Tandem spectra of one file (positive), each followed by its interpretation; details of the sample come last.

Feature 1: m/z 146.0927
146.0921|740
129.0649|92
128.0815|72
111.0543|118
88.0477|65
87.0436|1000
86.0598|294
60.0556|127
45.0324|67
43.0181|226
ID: Assigned ions: 111.0543 C5H7N2O+, 87.0436 C4H7O2+, 86.0598 C4H8NO+, 43.0181 C2H3O+. Level 2: 4-guanidinobutanoic acid | C5H11N3O2 | [M+H]+ | C(CCC(=O)O)NC(=N)N A positional isomer or stereoisomer could give the same spectrum. Class: Organic acids and derivatives / Carboxylic acids and derivatives. RT 30 s.

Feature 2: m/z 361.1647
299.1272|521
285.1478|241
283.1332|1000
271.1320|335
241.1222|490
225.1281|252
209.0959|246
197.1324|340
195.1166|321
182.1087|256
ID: Main product ions: 299.1272 C18H19O4+, 283.1332 C18H19O3+, 241.1222 C16H17O2+. Likely formula C20H24O6 ([M+H]+, ion C20H25O6+). RT 110 s.

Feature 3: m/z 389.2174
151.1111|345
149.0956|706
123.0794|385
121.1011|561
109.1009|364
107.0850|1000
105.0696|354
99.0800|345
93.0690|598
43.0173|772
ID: Fragments: 149.0956 C10H13O+, 123.0794 C8H11O+, 121.1011 C9H13+, 107.0850 C8H11+, 93.0690 C7H9+, 43.0173 C2H3O+. Likely formula C19H32O8 ([M+H]+, ion C19H33O8+). Class: Fatty Acyls. RT 81 s.

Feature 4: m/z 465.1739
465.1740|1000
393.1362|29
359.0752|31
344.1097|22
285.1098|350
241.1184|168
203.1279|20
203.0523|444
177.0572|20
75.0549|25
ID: Assigned ions: 285.1098 C15H18NaO4+, 241.1184 C14H18NaO2+, 203.1279 C10H19O4+, 203.0523 C6H12NaO6+. Likely formula C21H30O10 ([M+Na]+, ion C21H30NaO10+). RT 54 s.

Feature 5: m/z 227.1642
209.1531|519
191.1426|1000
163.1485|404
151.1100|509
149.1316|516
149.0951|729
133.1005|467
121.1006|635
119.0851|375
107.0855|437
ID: Fragment formulas: 191.1426 C13H19O+, 149.0951 C10H13O+, 121.1006 C9H13+. Likely formula C13H22O3 ([M+H]+, ion C13H23O3+). RT 81 s.

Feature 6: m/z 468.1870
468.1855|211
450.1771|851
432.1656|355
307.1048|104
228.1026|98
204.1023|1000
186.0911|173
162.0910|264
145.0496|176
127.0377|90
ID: Assigned ions: 450.1771 C22H28NO9+, 432.1656 C22H26NO8+, 204.1023 C12H14NO2+. Likely formula C22H29NO10 ([M+H]+, ion C22H30NO10+). RT 91 s.
Candidates for C22H29NO10 [M+H]+, with the chance of each: CC(O)(CC(=O)O)CC(=O)OCC1OC(OCCc2c[nH]c3ccccc23)C(O)C(O)C1O (in silico): 0.22 | other: 0.78

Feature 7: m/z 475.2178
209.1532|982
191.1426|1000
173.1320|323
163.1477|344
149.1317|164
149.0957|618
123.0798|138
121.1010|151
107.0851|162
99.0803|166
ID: Assigned ions: 209.1532 C13H21O2+, 191.1426 C13H19O+, 163.1477 C12H19+, 149.0957 C10H13O+. Composition C22H35O11+; not identified further. RT 84 s.

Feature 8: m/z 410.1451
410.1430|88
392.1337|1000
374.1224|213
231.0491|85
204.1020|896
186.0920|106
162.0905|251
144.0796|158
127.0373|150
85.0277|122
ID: Peaks explained: 392.1337 C19H22NO8+, 204.1020 C12H14NO2+. Likely formula C19H23NO9 ([M+H]+, ion C19H24NO9+). RT 90 s.
Candidates for C19H23NO9 [M+H]+, with the chance of each: O=C(O)CC(=O)OCC1OC(n2cc(CCO)c3ccccc32)C(O)C(O)C1O (in silico): 0.15 | other: 0.85

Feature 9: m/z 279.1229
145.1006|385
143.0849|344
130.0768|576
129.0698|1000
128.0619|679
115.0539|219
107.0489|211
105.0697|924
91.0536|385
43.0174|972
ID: Assigned ions: 145.1006 C11H13+, 143.0849 C11H11+, 129.0698 C10H9+, 105.0697 C8H9+, 91.0536 C7H7+, 43.0174 C2H3O+. Level 3: related to the [M+H]+ ion of Inulicin, C=C1C(=O)OC2CC(C)=C(C(C)CCCOC(C)=O)C(O)C12, with -C2H6 (-30.0470 Da). That gives C15H18O5 ([M+H]+). Treat the relationship as a lead only. RT 120 s.

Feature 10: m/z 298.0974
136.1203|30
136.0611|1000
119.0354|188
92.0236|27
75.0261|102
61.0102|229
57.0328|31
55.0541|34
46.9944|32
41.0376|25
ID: Main product ions: 136.0611 C5H6N5+, 119.0354 C5H3N4+, 61.0102 C2H5S+. Putatively 5'-methylthioadenosine (C11H15N5O3S, [M+H]+): CSCC1OC(n2cnc3c(N)ncnc32)C(O)C1O. (5-deoxyribonucleosides). RT 40 s.

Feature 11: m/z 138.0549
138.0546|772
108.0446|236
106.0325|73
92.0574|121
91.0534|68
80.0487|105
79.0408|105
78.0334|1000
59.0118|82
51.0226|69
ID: C7H7NO2, [M+H]+: Methyl nicotinate or an isomer (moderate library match). COC(=O)c1cccnc1. Class: Pyridines and derivatives. RT 59 s.

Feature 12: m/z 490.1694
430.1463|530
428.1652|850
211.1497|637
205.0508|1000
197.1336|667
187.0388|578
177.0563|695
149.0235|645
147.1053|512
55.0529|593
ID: Likely formula C22H29NO10 ([M+Na]+, ion C22H29NNaO10+). Another ion of the same compound would help confirm this. RT 91 s.

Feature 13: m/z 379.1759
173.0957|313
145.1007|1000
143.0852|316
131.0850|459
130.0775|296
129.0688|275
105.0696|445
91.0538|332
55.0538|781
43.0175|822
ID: Fragments: 145.1007 C11H13+, 43.0175 C2H3O+. Likely formula C20H26O7 ([M+H]+, ion C20H27O7+). RT 119 s.

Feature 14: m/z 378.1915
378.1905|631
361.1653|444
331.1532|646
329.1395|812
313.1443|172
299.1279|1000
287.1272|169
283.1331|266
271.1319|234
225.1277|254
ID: Fragment formulas: 361.1653 C20H25O6+, 331.1532 C19H23O5+, 299.1279 C18H19O4+. Likely formula C20H24O6 ([M+NH4]+, ion C20H28NO6+). RT 109 s.

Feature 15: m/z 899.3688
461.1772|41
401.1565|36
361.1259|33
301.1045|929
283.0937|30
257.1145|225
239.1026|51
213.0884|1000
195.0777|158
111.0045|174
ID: Unassigned. RT 119 s.

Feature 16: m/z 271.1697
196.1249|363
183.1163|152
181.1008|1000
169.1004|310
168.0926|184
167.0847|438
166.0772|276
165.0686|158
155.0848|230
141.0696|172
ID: Main product ions: 181.1008 C14H13+, 169.1004 C13H13+, 167.0847 C13H11+. Ion formula probably C18H23O2+. RT 116 s.

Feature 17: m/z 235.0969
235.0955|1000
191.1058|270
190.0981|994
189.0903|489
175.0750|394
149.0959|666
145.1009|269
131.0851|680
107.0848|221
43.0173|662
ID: Peaks explained: 189.0903 C12H13O2+, 149.0959 C10H13O+, 131.0851 C10H11+, 43.0173 C2H3O+. Composition C13H15O4+; not identified further. RT 120 s.

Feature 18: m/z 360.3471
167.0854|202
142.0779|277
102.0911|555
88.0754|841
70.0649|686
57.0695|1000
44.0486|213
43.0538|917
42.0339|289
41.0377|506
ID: Composition C21H46NO3+; not identified further. Class: Organonitrogen compounds. RT 107 s.

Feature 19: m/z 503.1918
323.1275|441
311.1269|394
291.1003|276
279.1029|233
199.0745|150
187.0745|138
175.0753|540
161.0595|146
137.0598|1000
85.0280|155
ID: Fragment formulas: 323.1275 C20H19O4+, 311.1269 C19H19O4+, 175.0753 C11H11O2+, 137.0598 C8H9O2+. Composition C26H31O10+; not identified further. RT 88 s.

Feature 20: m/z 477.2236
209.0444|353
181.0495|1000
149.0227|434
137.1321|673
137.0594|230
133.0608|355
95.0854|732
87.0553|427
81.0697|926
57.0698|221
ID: Assigned ions: 181.0495 C9H9O4+, 95.0854 C7H11+, 81.0697 C6H9+. Composition C24H33N2O8+; not identified further. Class: Carboxylic acids and derivatives. RT 104 s.

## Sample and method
Organism or sample type: Thapsia garganica
Preparation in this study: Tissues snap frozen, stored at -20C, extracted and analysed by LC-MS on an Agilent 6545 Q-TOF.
Data set: Thapsia Chemical Defense
Accession: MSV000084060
